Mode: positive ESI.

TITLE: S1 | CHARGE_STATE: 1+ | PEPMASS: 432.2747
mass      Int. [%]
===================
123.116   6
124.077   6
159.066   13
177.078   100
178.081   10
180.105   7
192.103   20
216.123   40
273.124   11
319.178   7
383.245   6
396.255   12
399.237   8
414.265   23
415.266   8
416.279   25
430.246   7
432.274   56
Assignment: Ion C25H38NO5+; neutral C25H37NO5, RDBE 8; structure open. Eluted at 4.1 min.
Peaks:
m/z 432.274 C25H38NO5+ (precursor)
m/z 414.265 C25H36NO4+
m/z 396.255 C25H34NO3+
m/z 216.123 C10H18NO4+
m/z 192.103 C11H14NO2+
m/z 177.078 C10H11NO2+•
m/z 159.066 C7H11O4+
m/z 124.077 C7H10NO+
m/z 123.116 C9H15+

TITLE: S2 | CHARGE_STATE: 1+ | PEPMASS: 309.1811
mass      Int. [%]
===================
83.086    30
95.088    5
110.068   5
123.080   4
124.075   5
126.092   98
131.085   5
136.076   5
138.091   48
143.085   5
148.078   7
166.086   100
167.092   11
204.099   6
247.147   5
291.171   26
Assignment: Formula only (level 4): C16H24N2O4, [M+H]+. Eluted at 4.2 min.
Peaks:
m/z 291.171 C16H23N2O3+
m/z 166.086 C9H12NO2+
m/z 138.091 C8H12NO+
m/z 136.076 C8H10NO+
m/z 131.085 C10H11+
m/z 126.092 C7H12NO+
m/z 124.075 C7H10NO+
m/z 123.080 C8H11O+
m/z 83.086 C6H11+

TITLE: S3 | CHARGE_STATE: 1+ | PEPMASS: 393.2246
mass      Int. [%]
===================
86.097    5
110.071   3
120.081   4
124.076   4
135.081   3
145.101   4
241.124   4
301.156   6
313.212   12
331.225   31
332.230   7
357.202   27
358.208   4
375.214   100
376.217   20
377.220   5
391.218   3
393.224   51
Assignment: Ion C20H34NaO6+, likely [M+Na]+ of C20H34O6; structure open. Eluted at 4.3 min.
Peaks:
m/z 375.214 C20H32NaO5+
m/z 331.225 C19H32NaO3+

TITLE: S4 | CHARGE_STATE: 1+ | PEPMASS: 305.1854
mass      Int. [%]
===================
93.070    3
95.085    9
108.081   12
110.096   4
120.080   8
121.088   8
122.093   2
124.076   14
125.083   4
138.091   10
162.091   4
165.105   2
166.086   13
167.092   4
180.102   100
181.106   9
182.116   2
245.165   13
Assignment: Ion formula C17H25N2O3+; adduct and structure open. Eluted at 4.3 min.
Peaks:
m/z 245.165 C15H21N2O+
m/z 180.102 C10H14NO2+
m/z 166.086 C9H12NO2+
m/z 162.091 C10H12NO+
m/z 138.091 C8H12NO+
m/z 124.076 C7H10NO+
m/z 120.080 C8H10N+
m/z 108.081 C7H10N+
m/z 95.085 C7H11+

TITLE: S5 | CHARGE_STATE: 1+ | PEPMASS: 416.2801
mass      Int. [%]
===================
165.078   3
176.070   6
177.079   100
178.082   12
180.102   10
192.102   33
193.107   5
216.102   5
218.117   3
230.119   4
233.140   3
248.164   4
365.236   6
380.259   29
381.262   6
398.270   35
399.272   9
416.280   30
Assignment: Ion formula C25H38NO4+; adduct and structure open. Eluted at 4.3 min.
Peaks:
m/z 416.280 C25H38NO4+ (precursor)
m/z 398.270 C25H36NO3+
m/z 380.259 C25H34NO2+
m/z 216.102 C13H14NO2+
m/z 192.102 C11H14NO2+
m/z 180.102 C10H14NO2+
m/z 177.079 C10H11NO2+•
m/z 176.070 C10H10NO2+

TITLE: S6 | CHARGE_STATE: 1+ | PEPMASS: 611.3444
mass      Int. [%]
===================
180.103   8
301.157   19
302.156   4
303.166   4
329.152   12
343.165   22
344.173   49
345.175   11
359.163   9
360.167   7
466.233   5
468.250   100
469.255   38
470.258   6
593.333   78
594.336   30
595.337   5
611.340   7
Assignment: Ion C33H47N4O7+, likely [M+H]+ of C33H46N4O7; structure open. Likely class: Tetrapyrroles and derivatives. Eluted at 4.4 min.
Candidates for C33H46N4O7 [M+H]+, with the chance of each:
CCC1C(C=C2NC(Cc3[nH]c(CC4NC(=O)C(C(C)O)=C4C)c(C)c3CCC(=O)O)=C(CCC(=O)O)C2C)NC(=O)C1C: 0.06
CC=C1C(O)NC(Cc2[nH]c(C=c3[nH]c(=C(O)C4NC(=O)C(C)C4CC)c(C)c3CCC(=O)O)c(CCC(=O)O)c2C)C1C: 0.06
not listed: 0.88
Peaks:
m/z 611.340 C33H47N4O7+ (precursor)
m/z 593.333 C33H45N4O6+
m/z 468.250 C26H34N3O5+
m/z 466.233 C26H32N3O5+
m/z 359.163 C19H23N2O5+
m/z 344.173 C19H24N2O4+•
m/z 343.165 C19H23N2O4+
m/z 303.166 C12H23N4O5+
m/z 301.157 C17H21N2O3+

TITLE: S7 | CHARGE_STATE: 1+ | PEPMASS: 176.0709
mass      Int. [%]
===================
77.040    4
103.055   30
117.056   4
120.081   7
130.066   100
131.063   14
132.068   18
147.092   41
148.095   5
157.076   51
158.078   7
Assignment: Ion C10H10NO2+, likely [M+H]+ of C10H9NO2; structure open. Eluted at 4.4 min.
Candidates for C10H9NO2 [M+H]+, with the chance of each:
Indole-3-acetic acid, O=C(O)Cc1c[nH]c2ccccc12: 0.30
not listed: 0.70
Peaks:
m/z 130.066 C9H8N+
m/z 120.081 C8H10N+
m/z 103.055 C8H7+

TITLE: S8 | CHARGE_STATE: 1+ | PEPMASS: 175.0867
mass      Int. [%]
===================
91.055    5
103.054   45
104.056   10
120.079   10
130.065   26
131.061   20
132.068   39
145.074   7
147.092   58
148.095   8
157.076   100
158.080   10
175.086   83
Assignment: Ion C10H11N2O+, likely [M+H]+ of C10H10N2O; structure open. Eluted at 4.4 min.
Peaks:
m/z 175.086 C10H11N2O+ (precursor)
m/z 157.076 C10H9N2+
m/z 147.092 C9H11N2+
m/z 132.068 C8H8N2+•
m/z 131.061 C8H7N2+
m/z 130.065 C9H8N+
m/z 103.054 C8H7+
m/z 91.055 C7H7+

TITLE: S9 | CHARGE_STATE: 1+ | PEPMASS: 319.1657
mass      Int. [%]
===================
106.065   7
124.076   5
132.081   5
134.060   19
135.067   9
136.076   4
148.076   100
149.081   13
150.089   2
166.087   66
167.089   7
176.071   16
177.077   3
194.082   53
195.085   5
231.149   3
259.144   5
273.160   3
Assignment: Ion C17H23N2O4+, likely [M+H]+ of C17H22N2O4; structure open. Eluted at 4.4 min.
Peaks:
m/z 259.144 C15H19N2O2+
m/z 194.082 C10H12NO3+
m/z 176.071 C10H10NO2+
m/z 166.087 C9H12NO2+
m/z 148.076 C9H10NO+
m/z 136.076 C8H10NO+
m/z 134.060 C8H8NO+
m/z 132.081 C9H10N+
m/z 124.076 C7H10NO+
m/z 106.065 C7H8N+

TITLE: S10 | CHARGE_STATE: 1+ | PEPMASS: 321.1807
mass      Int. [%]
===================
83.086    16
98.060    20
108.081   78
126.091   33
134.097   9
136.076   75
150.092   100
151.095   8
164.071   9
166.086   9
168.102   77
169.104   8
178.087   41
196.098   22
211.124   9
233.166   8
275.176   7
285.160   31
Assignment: Ion C17H25N2O4+, likely [M+H]+ of C17H24N2O4; structure open. Eluted at 4.5 min.
Peaks:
m/z 285.160 C17H21N2O2+
m/z 275.176 C16H23N2O2+
m/z 233.166 C14H21N2O+
m/z 211.124 C14H15N2+
m/z 196.098 C10H14NO3+
m/z 178.087 C10H12NO2+
m/z 168.102 C9H14NO2+
m/z 166.086 C9H12NO2+
m/z 164.071 C9H10NO2+
m/z 150.092 C9H12NO+
m/z 136.076 C8H10NO+
m/z 134.097 C9H12N+
m/z 126.091 C7H12NO+
m/z 108.081 C7H10N+
m/z 98.060 C5H8NO+
m/z 83.086 C6H11+

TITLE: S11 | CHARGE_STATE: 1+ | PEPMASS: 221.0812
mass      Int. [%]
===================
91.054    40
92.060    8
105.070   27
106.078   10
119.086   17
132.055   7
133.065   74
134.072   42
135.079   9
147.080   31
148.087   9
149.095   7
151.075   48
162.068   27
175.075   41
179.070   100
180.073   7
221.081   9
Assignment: Ion formula C12H13O4+; adduct and structure open. Eluted at 4.6 min.
Candidates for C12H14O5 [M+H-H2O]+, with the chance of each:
3,4-dimethyl-5-carboxyethyl-2-furanacrylic acid, Cc1c(C=CC(=O)O)oc(CCC(=O)O)c1C: 0.44
not listed: 0.56
Peaks:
m/z 221.081 C12H13O4+ (precursor)
m/z 179.070 C10H11O3+
m/z 175.075 C11H11O2+
m/z 162.068 C10H10O2+•
m/z 151.075 C9H11O2+
m/z 147.080 C10H11O+
m/z 134.072 C9H10O+•
m/z 133.065 C9H9O+
m/z 119.086 C9H11+
m/z 105.070 C8H9+
m/z 91.054 C7H7+

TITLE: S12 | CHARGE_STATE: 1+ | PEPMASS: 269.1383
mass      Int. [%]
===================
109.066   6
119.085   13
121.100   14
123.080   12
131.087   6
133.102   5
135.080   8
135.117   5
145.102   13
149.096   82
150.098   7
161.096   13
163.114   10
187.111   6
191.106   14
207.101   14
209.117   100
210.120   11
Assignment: Ion C14H21O5+, likely [M+H]+ of C14H20O5; structure open. Eluted at 5.1 min.
Candidates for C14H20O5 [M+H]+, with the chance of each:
3,4-dimethyl-5-carboxyethyl-2-furanpentanoic acid, Cc1c(CCCCC(=O)O)oc(CCC(=O)O)c1C: 0.38
CC(=O)C1CCC(C)C2CCC3(C)OOC12C(=O)O3: 0.10
2-[2-(carboxymethyl)-5-hydroxy-2-adamantyl]acetic acid, O=C(O)CC1(CC(=O)O)C2CC3CC1CC(O)(C3)C2: 0.05
CC1CCC2CC(=O)OC3OC4(C)CCC1C23OO4: 0.04
not listed: 0.43
Peaks:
m/z 209.117 C12H17O3+
m/z 207.101 C12H15O3+
m/z 191.106 C12H15O2+
m/z 187.111 C13H15O+
m/z 161.096 C11H13O+
m/z 149.096 C10H13O+
m/z 145.102 C11H13+
m/z 135.117 C10H15+
m/z 135.080 C9H11O+
m/z 133.102 C10H13+
m/z 123.080 C8H11O+
m/z 119.085 C9H11+

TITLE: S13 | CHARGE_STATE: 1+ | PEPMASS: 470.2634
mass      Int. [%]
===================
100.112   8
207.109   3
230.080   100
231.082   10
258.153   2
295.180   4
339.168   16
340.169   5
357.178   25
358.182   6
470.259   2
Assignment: Ion C24H37N3NaO5+, likely [M+Na]+ of C24H37N3O5; structure open. Likely class: Carboxylic acids and derivatives. Eluted at 5.2 min.
Peaks:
m/z 470.259 C24H37N3NaO5+ (precursor)
m/z 357.178 C18H26N2NaO4+
m/z 339.168 C18H24N2NaO3+
m/z 295.180 C19H23N2O+
m/z 230.080 C11H13NNaO3+
m/z 100.112 C6H14N+

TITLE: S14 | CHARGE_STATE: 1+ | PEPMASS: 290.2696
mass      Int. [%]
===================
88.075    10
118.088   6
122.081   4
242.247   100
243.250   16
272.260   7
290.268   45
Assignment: Ion C16H36NO3+, likely [M+H]+ of C16H35NO3; structure open. Likely class: Organonitrogen compounds. Eluted at 5.3 min.
Candidates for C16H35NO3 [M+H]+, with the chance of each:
N,N-bis(2-hydroxyethyl)dodecan-1-amine oxide, CCCCCCCCCCCC[N+]([O-])(CCO)CCO: 0.46
not listed: 0.54
Peaks:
m/z 290.268 C16H36NO3+ (precursor)
m/z 272.260 C16H34NO2+
m/z 242.247 C15H32NO+
m/z 122.081 C4H12NO3+
m/z 88.075 C4H10NO+

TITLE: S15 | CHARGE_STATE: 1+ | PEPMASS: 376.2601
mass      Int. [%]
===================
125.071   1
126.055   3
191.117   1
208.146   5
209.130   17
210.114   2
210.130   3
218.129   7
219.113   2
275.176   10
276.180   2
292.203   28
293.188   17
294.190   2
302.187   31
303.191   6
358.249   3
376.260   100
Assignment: Ion formula C21H34N3O3+; adduct and structure open. Likely class: Benzene and substituted derivatives. Eluted at 5.9 min.
Peaks:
m/z 376.260 C21H34N3O3+ (precursor)
m/z 358.249 C21H32N3O2+
m/z 302.187 C17H24N3O2+
m/z 293.188 C16H25N2O3+
m/z 292.203 C16H26N3O2+
m/z 275.176 C16H23N2O2+
m/z 219.113 C12H15N2O2+
m/z 218.129 C12H16N3O+
m/z 209.130 C11H17N2O2+
m/z 208.146 C11H18N3O+
m/z 126.055 C6H8NO2+
m/z 125.071 C6H9N2O+

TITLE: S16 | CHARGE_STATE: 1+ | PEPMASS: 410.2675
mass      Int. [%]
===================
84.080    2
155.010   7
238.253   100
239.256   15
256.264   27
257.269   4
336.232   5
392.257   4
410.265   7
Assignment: [M+H]+ of LPE O-14:1, C19H40NO6P. Eluted at 6.0 min.
Peaks:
m/z 410.265 C19H41NO6P+ (precursor)
m/z 392.257 C19H39NO5P+
m/z 256.264 C16H34NO+
m/z 238.253 C16H32N+
m/z 155.010 C3H8O5P+

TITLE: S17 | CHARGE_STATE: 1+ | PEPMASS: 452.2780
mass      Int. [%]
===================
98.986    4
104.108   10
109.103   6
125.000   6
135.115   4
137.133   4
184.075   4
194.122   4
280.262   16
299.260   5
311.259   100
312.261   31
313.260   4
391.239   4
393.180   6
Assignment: [M+H]+ of LPE 16:1, C21H42NO7P (rule-based lipid annotation). Eluted at 6.1 min.
Peaks:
m/z 311.259 C19H35O3+
m/z 137.133 C10H17+

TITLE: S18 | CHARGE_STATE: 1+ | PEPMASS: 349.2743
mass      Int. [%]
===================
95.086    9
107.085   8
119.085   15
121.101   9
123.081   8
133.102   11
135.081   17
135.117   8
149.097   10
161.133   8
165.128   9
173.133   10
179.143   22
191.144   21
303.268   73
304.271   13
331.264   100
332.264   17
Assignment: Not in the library, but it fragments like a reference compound (CC1=C(CCC(C)CC(=O)O)C2(C)CCCC(C)(C)C2C(=O)C1) offset by +28.0313 = +C2H4. Ion C22H37O3+, neutral C22H36O3. The formula is firmer than the structure. Eluted at 6.4 min.
Peaks:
m/z 331.264 C22H35O2+
m/z 303.268 C21H35O+
m/z 191.144 C13H19O+
m/z 179.143 C12H19O+
m/z 173.133 C13H17+
m/z 165.128 C11H17O+
m/z 161.133 C12H17+
m/z 149.097 C10H13O+
m/z 135.117 C10H15+
m/z 135.081 C9H11O+
m/z 133.102 C10H13+
m/z 123.081 C8H11O+
m/z 121.101 C9H13+
m/z 119.085 C9H11+
m/z 107.085 C8H11+
m/z 95.086 C7H11+

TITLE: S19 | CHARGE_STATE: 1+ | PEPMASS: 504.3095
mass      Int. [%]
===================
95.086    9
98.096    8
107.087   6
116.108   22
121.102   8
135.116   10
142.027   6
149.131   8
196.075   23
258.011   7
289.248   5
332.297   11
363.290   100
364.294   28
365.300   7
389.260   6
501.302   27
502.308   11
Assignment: Level 3: LPE 20:3 | C25H46NO7P | [M+H]+. Eluted at 6.5 min.
Peaks:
m/z 363.290 C23H39O3+
m/z 332.297 C22H38NO+
m/z 196.075 C13H10NO+
m/z 142.027 C2H9NO4P+
m/z 135.116 C10H15+
m/z 121.102 C9H13+
m/z 116.108 C6H14NO+
m/z 98.096 C6H12N+
m/z 95.086 C7H11+

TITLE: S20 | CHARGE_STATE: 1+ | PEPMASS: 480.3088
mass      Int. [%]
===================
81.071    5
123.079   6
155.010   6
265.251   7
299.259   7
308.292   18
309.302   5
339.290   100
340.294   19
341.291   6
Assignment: Lipid: LPE 18:1 (C23H46NO7P, [M+H]+). Eluted at 6.6 min.
Peaks:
m/z 339.290 C21H39O3+
m/z 299.259 C18H35O3+
m/z 155.010 C3H8O5P+

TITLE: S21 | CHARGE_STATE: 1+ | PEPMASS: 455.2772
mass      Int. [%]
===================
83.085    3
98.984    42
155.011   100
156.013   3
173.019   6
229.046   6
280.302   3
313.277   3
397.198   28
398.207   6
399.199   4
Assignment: Ion C21H44O8P+, likely [M+H]+ of C21H43O8P; structure open. Likely class: Glycerophospholipids. Eluted at 7.0 min.
Peaks:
m/z 397.198 C17H34O8P+
m/z 155.011 C3H8O5P+
m/z 98.984 H4O4P+

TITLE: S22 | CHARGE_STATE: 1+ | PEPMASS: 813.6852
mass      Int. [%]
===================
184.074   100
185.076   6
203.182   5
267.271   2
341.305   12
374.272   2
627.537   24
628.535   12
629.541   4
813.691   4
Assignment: Level 3: SM 42:2;O2 | C47H93N2O6P | [M+H]+. Eluted at 9.9 min.
Peaks:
m/z 813.691 C47H94N2O6P+ (precursor)
m/z 341.305 C21H41O3+
m/z 184.074 C5H15NO4P+

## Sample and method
Source: Kyphosus
Instrument: maXis
Study design: Untargeted LC-MS/MS of digesta from gut subsections of Kyphosus fish (stomach, midgut, hindgut, pyloric caeca) to describe how gut metabolomes change along the gastrointestinal tract. The design is observational, with five fish sampled at several gut positions, paired with 16S microbiota profiling.
Run details: gut section: hindgut 3; extract: 50% MeOH/H2O; material: gut digesta; method: polar C18, ESI positive, DDA, maXis HD
Project: Fishgut Samples from Kona June 2019
